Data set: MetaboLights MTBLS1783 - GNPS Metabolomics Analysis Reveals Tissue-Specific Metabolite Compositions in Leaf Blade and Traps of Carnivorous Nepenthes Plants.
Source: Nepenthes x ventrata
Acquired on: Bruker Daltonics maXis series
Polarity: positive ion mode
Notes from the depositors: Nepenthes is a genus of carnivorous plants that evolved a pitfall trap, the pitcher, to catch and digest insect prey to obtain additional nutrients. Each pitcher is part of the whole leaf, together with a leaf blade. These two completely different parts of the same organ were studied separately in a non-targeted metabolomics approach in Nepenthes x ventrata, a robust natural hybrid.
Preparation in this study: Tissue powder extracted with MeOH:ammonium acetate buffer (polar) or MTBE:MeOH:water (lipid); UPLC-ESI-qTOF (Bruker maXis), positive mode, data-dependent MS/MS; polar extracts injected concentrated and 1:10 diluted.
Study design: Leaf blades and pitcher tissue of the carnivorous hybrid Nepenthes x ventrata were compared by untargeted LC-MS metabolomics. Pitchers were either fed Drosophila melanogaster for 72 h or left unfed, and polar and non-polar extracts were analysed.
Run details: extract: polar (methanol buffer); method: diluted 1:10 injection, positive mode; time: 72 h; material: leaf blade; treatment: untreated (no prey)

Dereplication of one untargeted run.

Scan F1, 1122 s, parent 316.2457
45.0324/66(C2H5O+) 70.0654/55(C4H8N+) 72.0437/101(C3H6NO+) 81.0689/130(C6H9+) 85.1006/43(C6H13+) 88.0773/82 95.0861/96(C7H11+) 106.0861/94(C4H12NO2+)
116.0705/1000(C5H10NO2+) 117.0737/141 134.0803/550(C5H12NO3+) 202.8835/55 214.1164/60 276.8712/49
ID: Ion formula C17H34NO4+; adduct and structure open.

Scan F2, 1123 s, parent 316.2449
45.0340/38 56.9485/28 70.0677/36 71.0869/29 88.0749/24 99.8583/23 106.0857/197(C4H12NO2+) 116.0700/1000(C5H10NO2+)
117.0736/64 134.0805/462(C5H12NO3+) 135.0830/42 161.0043/24 183.1735/42(C12H23O+) 259.1638/34
ID: Ion formula C17H34NO4+; adduct and structure open.

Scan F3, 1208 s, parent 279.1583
55.0539/104(C4H7+) 57.0705/156(C4H9+) 69.0707/96(C5H9+) 83.0871/60 93.0347/66 97.1013/104(C7H13+) 109.1015/125(C8H13+) 112.0731/79
115.1196/85 121.0275/110(C7H5O2+) 121.1020/70(C9H13+) 129.0751/68 149.0235/1000(C8H5O3+) 155.1420/63(C10H19O+)
ID: Ion C16H23O4+, likely [M+H]+ of C16H22O4; structure open.
Possible structures for C16H22O4 [M+H]+ (probability): Dibutyl phthalate, CCCCOC(=O)c1ccccc1C(=O)OCCCC 0.09 | Diisobutyl phthalate, CC(C)COC(=O)c1ccccc1C(=O)OCC(C)C 0.06 | Octyl hydrogen phthalate, CCCCCCCCOC(=O)c1ccccc1C(=O)O 0.04 | other 0.81

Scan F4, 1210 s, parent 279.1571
57.0695/407(C4H9+) 58.0732/54 65.0395/65(C5H5+) 67.0536/40(C5H7+) 109.1043/50 121.0288/171(C7H5O2+) 125.1039/48 133.1090/52
149.0230/1000(C8H5O3+) 150.0262/191 159.9687/48 167.0337/64(C8H7O4+) 189.9853/40 202.0522/68
ID: Ion C16H23O4+, likely [M+H]+ of C16H22O4; structure open.
Possible structures for C16H22O4 [M+H]+ (probability): Diisobutyl phthalate, CC(C)COC(=O)c1ccccc1C(=O)OCC(C)C 0.16 | Butyl isobutyl phthalate, CCCCOC(=O)c1ccccc1C(=O)OCC(C)C 0.08 | O=C1CCC2(CC1)OOC1(O2)C2CC3CC(C2)CC1C3 0.07 | Octyl hydrogen phthalate, CCCCCCCCOC(=O)c1ccccc1C(=O)O 0.07 | Dibutyl phthalate, CCCCOC(=O)c1ccccc1C(=O)OCCCC 0.06 | other 0.56

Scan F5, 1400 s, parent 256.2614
56.0492/26(C3H6N+) 57.0691/107(C4H9+) 69.0803/31 71.0490/29(C4H7O+) 71.0860/25(C5H11+) 72.0456/37 75.0640/29 88.0756/184(C4H10NO+)
102.0914/83(C5H12NO+) 105.0712/38 110.9113/25 116.1066/48(C6H14NO+) 230.8709/27 256.2633/1000(precursor)
ID: Ion C16H34NO+, likely [M+H]+ of C16H33NO; structure open.
Possible structures for C16H33NO [M+H]+ (probability): Palmitamide, CCCCCCCCCCCCCCCC(N)=O 0.30 | other 0.70

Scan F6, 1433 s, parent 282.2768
55.0540/630(C4H7+) 57.0703/804(C4H9+) 69.0701/1000(C5H9+) 71.0856/315(C5H11+) 81.0697/232(C6H9+) 83.0850/737(C6H11+) 86.0599/275(C4H8NO+) 95.0853/309(C7H11+)
97.1005/532(C7H13+) 100.0748/320(C5H10NO+) 111.1165/455(C8H15+) 114.0919/397(C6H12NO+) 135.1166/262(C10H15+) 282.2794/493(precursor)
ID: Ion formula C18H36NO+; adduct and structure open. Class: Fatty Acyls.

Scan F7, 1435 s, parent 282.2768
55.0539/772(C4H7+) 57.0697/1000(C4H9+) 69.0700/788(C5H9+) 71.0854/695(C5H11+) 83.0849/903(C6H11+) 85.1010/319(C6H13+) 93.0690/264(C7H9+) 95.0855/336(C7H11+)
97.1016/548(C7H13+) 100.0757/422(C5H10NO+) 109.1018/301(C8H13+) 111.1163/382(C8H15+) 114.0906/357(C6H12NO+) 128.1065/269(C7H14NO+)
ID: Ion formula C18H36NO+; adduct and structure open.

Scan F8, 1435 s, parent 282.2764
55.0543/701(C4H7+) 57.0702/934(C4H9+) 69.0702/1000(C5H9+) 71.0854/518(C5H11+) 81.0699/368(C6H9+) 83.0852/542(C6H11+) 97.1015/596(C7H13+) 100.0757/362(C5H10NO+)
111.1172/312(C8H15+) 114.0913/403(C6H12NO+) 121.1009/292(C9H13+) 128.1070/279(C7H14NO+) 135.1167/255(C10H15+) 149.1312/257(C11H17+)
ID: FA 18:1 amide, C18H35NO, [M+H]+ (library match).

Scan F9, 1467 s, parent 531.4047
50.0151/144(C4H2+•) 57.0699/223(C4H9+) 58.0709/127 71.0852/376(C5H11+) 73.0278/215(C3H5O2+) 85.1033/152 105.0003/1000(C3H5O2S+) 109.1023/110
111.1158/120(C8H15+) 123.0119/186(C3H7O3S+) 167.1785/169(C12H23+) 179.0188/161 291.2002/164(C15H31O3S+) 345.2109/257(C18H33O4S+)
ID: Ion C30H59O5S+, likely [M+H]+ of C30H58O5S; structure open.
Possible structures for C30H58O5S [M+H]+ (probability): Didodecyl 3,3'-sulphinylbispropionate, CCCCCCCCCCCCOC(=O)CC[S+]([O-])CCC(=O)OCCCCCCCCCCCC 0.09 | CCCCCCCCCCCCOC(=O)CCSCCC(=O)OCCCCCCC(O)CCCCC 0.06 | other 0.85

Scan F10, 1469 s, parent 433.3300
69.0704/104(C5H9+) 81.0714/124 109.1061/177 111.1166/116(C8H15+) 137.0598/101(C8H9O2+) 151.0761/141(C9H11O2+) 153.0537/1000(C8H9O3+) 167.0717/114
189.0898/157(C12H13O2+) 191.0701/119(C11H11O3+) 193.0885/177 207.1019/154(C12H15O3+) 262.9901/146 415.3179/184(C27H43O3+ (loss of H2O))
ID: Ion formula C27H45O4+; adduct and structure open.

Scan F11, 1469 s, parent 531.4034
57.0702/398 71.0853/240(C5H11+) 73.0285/271(C3H5O2+) 85.1003/133(C6H13+) 97.0997/216 105.0004/1000(C3H5O2S+) 111.1158/125(C8H15+) 115.9650/112
125.1319/115(C9H17+) 145.0251/102 273.1858/89 274.1908/89 291.1990/130(C15H31O3S+) 345.2034/208
ID: C30H58O5S, [M+H]+: CCCCCCCCCCCCOC(=O)CCSCCC(=O)OCCCCCCC(O)CCCCC or an isomer (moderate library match). Branching and double-bond position are not determined by this spectrum.

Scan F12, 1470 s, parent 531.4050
57.0696/124(C4H9+) 71.0849/62(C5H11+) 73.0283/59(C3H5O2+) 85.0995/130 104.9996/1000(C3H5O2S+) 111.1158/65(C8H15+) 123.0113/239(C3H7O3S+) 183.1722/96
273.1876/129(C15H29O2S+) 291.1989/89(C15H31O3S+) 327.1987/71 344.9000/61 376.3110/68 531.4052/79(precursor)
ID: Ion C30H59O5S+, likely [M+H]+ of C30H58O5S; structure open.
Possible structures for C30H58O5S [M+H]+ (probability): Didodecyl 3,3'-sulphinylbispropionate, CCCCCCCCCCCCOC(=O)CC[S+]([O-])CCC(=O)OCCCCCCCCCCCC 0.30 | CCCCCCCCCCCCOC(=O)CCSCCC(=O)OCCCCCCC(O)CCCCC 0.04 | CCCCCCCCCCCCOC(=O)CCSCC(O)C(=O)OCCCCCCCCCCCC 0.03 | CCCCCCCCCCCCOC(=O)CCSCCC(=O)OCCCCCCCCCCCCO (in silico) 0.03 | other 0.60

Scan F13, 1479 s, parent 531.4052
57.0706/237 71.0857/211(C5H11+) 73.0274/273(C3H5O2+) 85.1021/192(C6H13+) 86.1036/77 105.0002/1000(C3H5O2S+) 106.9948/79 123.0081/156
169.1941/143(C12H25+) 273.1856/87 291.1956/238(C18H27O3+) 292.2047/87 345.2033/232 531.4082/145(precursor)
ID: Level 3: C30H58O5S | [M+H]+ | CCCCCCCCCCCCOC(=O)CCSCCC(=O)OCCCCCCC(O)CCCCC or isomer Chain isomers are possible.

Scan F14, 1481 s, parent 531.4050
47.0509/149 57.0705/408(C4H9+) 71.0858/240(C5H11+) 73.0285/548(C3H5O2+) 85.0999/154(C6H13+) 95.0883/152 105.0006/1000(C3H5O2S+) 106.0035/187
111.1154/145(C8H15+) 123.0097/439(C3H7O3S+) 169.1939/289(C12H25+) 291.1966/192 345.2107/339(C18H33O4S+) 531.4023/198(precursor)
ID: Ion C30H59O5S+, likely [M+H]+ of C30H58O5S; structure open. Class: Carboxylic acids and derivatives.
Possible structures for C30H58O5S [M+H]+ (probability): Didodecyl 3,3'-sulphinylbispropionate, CCCCCCCCCCCCOC(=O)CC[S+]([O-])CCC(=O)OCCCCCCCCCCCC 0.45 | CCCCCCCCCCCCOC(=O)CCSCCC(=O)OCCCCCCC(O)CCCCC 0.17 | CCCCCCCCCCCCOC(=O)CCSCCC(OCCCCCCCCCCCC)=[O+][O-] 0.05 | other 0.33

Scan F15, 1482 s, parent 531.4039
57.0715/159 73.0280/273(C3H5O2+) 77.0055/99(C2H5OS+) 83.0841/181 85.1006/106(C6H13+) 97.1006/142(C7H13+) 105.0001/1000(C3H5O2S+) 111.1161/163(C8H15+)
123.0101/256(C3H7O3S+) 127.1479/79(C9H19+) 169.1938/145(C12H25+) 291.2055/104 345.2076/209(C18H33O4S+) 531.4049/235(precursor)
ID: Ion C30H59O5S+, likely [M+H]+ of C30H58O5S; structure open.
Possible structures for C30H58O5S [M+H]+ (probability): Didodecyl 3,3'-sulphinylbispropionate, CCCCCCCCCCCCOC(=O)CC[S+]([O-])CCC(=O)OCCCCCCCCCCCC 0.30 | CCCCCCCCCCCCOC(=O)CCSCCC(=O)OCCCCCCC(O)CCCCC 0.04 | CCCCCCCCCCCCOC(=O)CCSCC(O)C(=O)OCCCCCCCCCCCC 0.03 | CCCCCCCCCCCCOC(=O)CCSCCC(=O)OCCCCCCCCCCCCO (in silico) 0.03 | other 0.60

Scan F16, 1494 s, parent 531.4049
57.0706/222 71.0865/256(C5H11+) 73.0288/216(C3H5O2+) 77.0026/112 85.1014/98(C6H13+) 97.0992/140 105.0001/1000(C3H5O2S+) 123.0112/183(C3H7O3S+)
273.1854/85(C18H25O2+) 291.1972/109(C15H31O3S+) 345.2126/94 347.2177/57 363.2174/59(C18H35O5S+) 531.4078/70(precursor)
ID: [M+H]+ of C30H58O5S; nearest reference CCCCCCCCCCCCOC(=O)CCSCCC(=O)OCCCCCCC(O)CCCCC, or a close isomer. Chain, branch and double-bond positions are not determined.

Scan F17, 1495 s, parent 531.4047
57.0688/242 68.9484/47 71.0850/92(C5H11+) 73.0282/227(C3H5O2+) 77.0032/46 85.1005/182(C6H13+) 104.9997/1000(C3H5O2S+) 111.1174/84(C8H15+)
123.0110/142(C3H7O3S+) 273.1490/46 273.1924/59 291.1972/105(C15H31O3S+) 345.2103/88(C18H33O4S+) 531.4077/91(precursor)
ID: C30H58O5S, [M+H]+: CCCCCCCCCCCCOC(=O)CCSCCC(=O)OCCCCCCC(O)CCCCC or an isomer (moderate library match). The spectrum does not place double bonds or branches.

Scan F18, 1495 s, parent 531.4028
57.0704/192 69.0715/39 71.0854/187(C5H11+) 73.0285/284(C3H5O2+) 85.1009/75(C6H13+) 89.0037/61 104.9999/1000(C3H5O2S+) 107.9984/41
113.1325/57(C8H17+) 123.0118/126(C3H7O3S+) 125.1313/39(C9H17+) 127.1471/47(C9H19+) 291.1967/47 345.2079/73(C18H33O4S+)
ID: C30H58O5S, [M+H]+: CCCCCCCCCCCCOC(=O)CCSCCC(=O)OCCCCCCC(O)CCCCC or an isomer (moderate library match). Chain, branch and double-bond positions are not determined.

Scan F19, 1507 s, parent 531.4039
57.0682/86 73.0289/192(C3H5O2+) 77.0037/69 87.1100/94 97.0989/96 99.1163/78(C7H15+) 105.0007/1000(C3H5O2S+) 123.0114/167(C3H7O3S+)
241.2146/96(C15H29O2+) 273.1850/84(C18H25O2+) 291.2015/88 345.2092/175(C18H33O4S+) 445.4075/71(C27H57O2S+ (loss of C3H2O3)) 531.4103/246(precursor)
ID: Ion C30H59O5S+, likely [M+H]+ of C30H58O5S; structure open. Class: Carboxylic acids and derivatives.
Possible structures for C30H58O5S [M+H]+ (probability): Didodecyl 3,3'-sulphinylbispropionate, CCCCCCCCCCCCOC(=O)CC[S+]([O-])CCC(=O)OCCCCCCCCCCCC 0.30 | CCCCCCCCCCCCOC(=O)CCSCCC(=O)OCCCCCCC(O)CCCCC 0.04 | CCCCCCCCCCCCOC(=O)CCSCC(O)C(=O)OCCCCCCCCCCCC 0.03 | CCCCCCCCCCCCOC(=O)CCSCCC(=O)OCCCCCCCCCCCCO (in silico) 0.03 | other 0.60

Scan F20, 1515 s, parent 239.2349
55.0536/192(C4H7+) 57.0702/1000(C4H9+) 58.0748/76 68.0559/66 69.0706/218(C5H9+) 71.0862/548(C5H11+) 81.0701/163(C6H9+) 85.0991/224
92.8629/76 93.0692/60(C7H9+) 95.0848/137(C7H11+) 96.0881/58 97.0994/86 197.0997/79
ID: Ion formula C16H31O+; adduct and structure open.
Possible structures for C16H32O2 [M+H-H2O]+ (probability): Palmitic acid, CCCCCCCCCCCCCCCC(=O)O 0.13 | CCCCCCCCCCCC(=O)CCC(C)O (in silico) 0.07 | 1-hydroxyhexadecan-4-one, CCCCCCCCCCCCC(=O)CCCO 0.07 | 1-hydroxyhexadecan-5-one, CCCCCCCCCCCC(=O)CCCCO 0.06 | CCCCCCCCCCCCC(=O)CC(C)O (in silico) 0.03 | other 0.64

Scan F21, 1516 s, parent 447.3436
55.0550/153(C4H7+) 69.0701/461(C5H9+) 83.0855/171(C6H11+) 97.0999/142(C7H13+) 137.0607/107 139.0746/104(C8H11O2+) 151.0747/474(C9H11O2+) 152.0746/110
165.0905/183(C10H13O2+) 167.0701/1000(C9H11O3+) 191.0687/154(C11H11O3+) 205.0834/198 429.3357/264(C28H45O3+ (loss of H2O)) 447.3446/501(precursor)
ID: Best ion formula, uncertain: C28H47O4+.

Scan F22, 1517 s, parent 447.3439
81.0711/80 83.0850/93(C6H11+) 95.0859/151(C7H11+) 111.1171/100(C8H15+) 135.0789/75(C9H11O+) 137.0592/198(C8H9O2+) 151.0752/137(C9H11O2+) 165.0536/106(C9H9O3+)
165.0894/180(C10H13O2+) 167.0695/1000(C9H11O3+) 189.0925/79 219.1011/81(C13H15O3+) 429.3352/157(C28H45O3+ (loss of H2O)) 447.3449/423(precursor)
ID: Ion formula C28H47O4+; adduct and structure open.

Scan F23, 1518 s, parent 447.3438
57.0704/103(C4H9+) 69.0701/126(C5H9+) 81.0698/75(C6H9+) 83.0854/142(C6H11+) 97.1007/84(C7H13+) 109.0999/75(C8H13+) 137.0603/111(C8H9O2+) 151.0749/208(C9H11O2+)
165.0553/110(C9H9O3+) 167.0702/1000(C9H11O3+) 205.0844/90(C12H13O3+) 207.1007/76(C12H15O3+) 429.3395/145 447.3459/430(precursor)
ID: Ion formula C28H47O4+; adduct and structure open.

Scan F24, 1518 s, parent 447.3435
55.0540/94(C4H7+) 57.0697/100(C4H9+) 69.0704/246(C5H9+) 83.0852/134(C6H11+) 137.0597/156(C8H9O2+) 151.0746/222(C9H11O2+) 165.0544/101(C9H9O3+) 165.0902/105(C10H13O2+)
167.0697/1000(C9H11O3+) 179.0706/69(C10H11O3+) 189.0921/76(C12H13O2+) 205.0844/90(C12H13O3+) 429.3369/256(C28H45O3+ (loss of H2O)) 447.3464/554(precursor)
ID: Ion formula C28H47O4+; adduct and structure open.

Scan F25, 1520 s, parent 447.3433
55.0540/118(C4H7+) 69.0697/116(C5H9+) 83.0852/128(C6H11+) 95.0845/66(C7H11+) 97.1015/84(C7H13+) 137.0591/181(C8H9O2+) 151.0747/281(C9H11O2+) 165.0536/166(C9H9O3+)
167.0702/1000(C9H11O3+) 168.0724/96 189.0903/67(C12H13O2+) 191.0710/72(C11H11O3+) 429.3369/143(C28H45O3+ (loss of H2O)) 447.3469/331(precursor)
ID: Ion formula C28H47O4+; adduct and structure open.

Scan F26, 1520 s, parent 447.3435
57.0697/60(C4H9+) 69.0694/160(C5H9+) 97.1014/69(C7H13+) 109.1010/48(C8H13+) 111.1161/48(C8H15+) 137.0588/122(C8H9O2+) 151.0751/155(C9H11O2+) 165.0542/90(C9H9O3+)
167.0700/1000(C9H11O3+) 168.0728/46 205.0865/88(C12H13O3+) 207.1019/70(C12H15O3+) 429.3333/63(C28H45O3+ (loss of H2O)) 447.3457/177(precursor)
ID: Ion formula C28H47O4+; adduct and structure open.

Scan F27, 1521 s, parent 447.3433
55.0544/61(C4H7+) 57.0700/68(C4H9+) 69.0699/104(C5H9+) 81.0702/63(C6H9+) 83.0856/113(C6H11+) 97.1010/81(C7H13+) 137.0593/125(C8H9O2+) 151.0750/233(C9H11O2+)
165.0542/94(C9H9O3+) 165.0904/79(C10H13O2+) 167.0697/1000(C9H11O3+) 205.0864/59(C12H13O3+) 429.3356/149(C28H45O3+ (loss of H2O)) 447.3454/215(precursor)
ID: Ion formula C28H47O4+; adduct and structure open.

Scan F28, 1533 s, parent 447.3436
57.0705/191(C4H9+) 71.0858/116(C5H11+) 83.0861/265(C6H11+) 95.0848/100(C7H11+) 97.1009/110(C7H13+) 109.1001/100(C8H13+) 137.0577/173 151.0747/167(C9H11O2+)
167.0693/1000(C9H11O3+) 189.0915/114(C12H13O2+) 193.0862/166(C11H13O3+) 207.0984/112 429.3336/188(C28H45O3+ (loss of H2O)) 447.3461/311(precursor)
ID: Ion formula C28H47O4+; adduct and structure open.

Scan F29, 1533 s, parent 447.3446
55.0555/129 57.0701/134(C4H9+) 69.0694/156(C5H9+) 81.0688/112(C6H9+) 95.0862/145(C7H11+) 137.0591/172(C8H9O2+) 151.0734/178 165.0526/182
167.0708/1000(C9H11O3+) 168.0714/150 189.0942/99 219.1028/115(C13H15O3+) 429.3288/121 447.3421/232(precursor)
ID: Ion formula C28H47O4+; adduct and structure open.

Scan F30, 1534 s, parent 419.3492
71.0871/168 81.0696/161(C6H9+) 85.1019/144(C6H13+) 109.0634/130(C7H9O+) 109.1004/137(C8H13+) 136.0507/255(C8H8O2+•) 137.0595/1000(C8H9O2+) 138.0676/111(C8H10O2+•)
139.0742/134(C8H11O2+) 149.0225/681 163.0764/191 177.0898/561(C11H13O2+) 178.0943/253 191.1085/141
ID: Ion C27H47O3+, likely [M+H]+ of C27H46O3; structure open.
Possible structures for C27H46O3 [M+H]+ (probability): Cc1cc(O)cc2c1OC(C)(CCCC(C)CCCC(C)CCCC(C)CO)CC2 0.45 | Cc1cc(O)cc2c1OC(C)(CCCC(CO)CCCC(C)CCCC(C)C)CC2 (in silico) 0.03 | other 0.52

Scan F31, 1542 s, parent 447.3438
55.0539/184(C4H7+) 69.0694/130(C5H9+) 83.0848/139(C6H11+) 137.0583/141(C8H9O2+) 137.1312/107(C10H17+) 138.0655/118 151.0746/300(C9H11O2+) 167.0692/1000(C9H11O3+)
181.0860/106(C10H13O3+) 205.0849/135(C12H13O3+) 207.1007/122(C12H15O3+) 221.1152/147(C13H17O3+) 429.3369/358(C28H45O3+ (loss of H2O)) 447.3475/602(precursor)
ID: Ion formula C28H47O4+; adduct and structure open.

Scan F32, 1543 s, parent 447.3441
55.0546/125(C4H7+) 57.0701/194(C4H9+) 83.0854/160(C6H11+) 97.1013/137(C7H13+) 137.0587/333(C8H9O2+) 151.0745/305(C9H11O2+) 165.0559/176 165.0924/114
167.0698/1000(C9H11O3+) 168.0735/124 193.0865/111(C11H13O3+) 207.1008/154(C12H15O3+) 429.3364/212(C28H45O3+ (loss of H2O)) 447.3484/377(precursor)
ID: Ion formula C28H47O4+; adduct and structure open.

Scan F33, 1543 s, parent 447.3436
57.0698/107(C4H9+) 69.0698/279(C5H9+) 71.0867/114 81.0698/88(C6H9+) 83.0861/161(C6H11+) 137.0592/205(C8H9O2+) 151.0744/237(C9H11O2+) 165.0560/147
167.0698/1000(C9H11O3+) 191.0706/88(C11H11O3+) 205.0837/134 219.1029/129 429.3368/167(C28H45O3+ (loss of H2O)) 447.3455/426(precursor)
ID: Ion formula C28H47O4+; adduct and structure open.
